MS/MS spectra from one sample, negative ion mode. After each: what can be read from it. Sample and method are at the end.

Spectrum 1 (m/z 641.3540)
183.139 : 68 (C11H19O2-)
211.134 : 999 (C12H19O3-)
212.137 : 34
253.093 : 35
447.224 : 60 (C21H35O10-)
Annotation: Precursor ion composition C33H53O12-; no structure assigned. Collision energy 27.5.

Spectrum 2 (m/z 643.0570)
95.014 : 23
123.009 : 37
139.040 : 23
165.019 : 96 (C8H5O4-)
169.014 : 21
191.056 : 88
229.014 : 32
242.993 : 70
270.988 : 307
283.996 : 21
285.005 : 36
298.983 : 641
299.990 : 138
300.999 : 999
302.002 : 31
345.083 : 23
407.003 : 25
450.993 : 109
Annotation: C28H19O18-; most likely C28H20O18 as [M-H]-. No structure assigned. Class: Tannins. Estimated probability 0.98. Collision energy 27.5.
Possible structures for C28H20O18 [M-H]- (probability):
- O=C(OC1CC(O)(C(=O)O)CC(O)C1O)c1cc(O)c(O)c(O)c1Oc1cc2c(=O)oc3c(O)c(O)cc4c(=O)oc(c1O)c2c34 (in silico) 0.13
- none of these 0.87

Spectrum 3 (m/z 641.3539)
183.139 : 64 (C11H19O2-)
193.123 : 21
211.134 : 999 (C12H19O3-)
212.137 : 39
253.093 : 35
447.224 : 55 (C21H35O10-)
Annotation: Ion C33H53O12-; neutral C33H54O12, RDBE 7; structure open. Collision energy 27.5.

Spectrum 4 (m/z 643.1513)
71.050 : 21
97.029 : 88 (C5H5O2-)
109.029 : 53 (C6H5O2-)
121.030 : 40 (C7H5O2-)
137.024 : 173 (C7H5O3-)
139.040 : 507 (C7H7O3-)
153.019 : 159 (C7H5O4-)
165.019 : 999 (C8H5O4-)
166.023 : 25
183.030 : 49 (C8H7O5-)
191.056 : 24
300.999 : 36
315.073 : 22
327.072 : 46 (C14H15O9-)
345.082 : 693 (C14H17O10-)
346.085 : 32
463.088 : 29
481.098 : 66 (C21H21O13-)
Annotation: C27H31O18-; most likely C27H32O18 as [M-H]-. No structure assigned. Estimated probability 1.00. Collision energy 27.5.

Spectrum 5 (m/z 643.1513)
71.050 : 23
97.029 : 93 (C5H5O2-)
109.030 : 57 (C6H5O2-)
121.029 : 37
137.024 : 172 (C7H5O3-)
139.040 : 607 (C7H7O3-)
153.019 : 176 (C7H5O4-)
165.019 : 999 (C8H5O4-)
166.022 : 23
183.030 : 58 (C8H7O5-)
315.072 : 22
327.072 : 38
345.082 : 773 (C14H17O10-)
346.085 : 38
481.098 : 63 (C21H21O13-)
Annotation: C27H31O18-; most likely C27H32O18 as [M-H]-. No structure assigned. Estimated probability 1.00. Collision energy 27.5.

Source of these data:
Species named by the depositors: Bergenia purpurascens
Instrument: Q Exactive
Dataset: Reference metabolome of Bergenia purpurascens, several tissues, redundant spectra removed
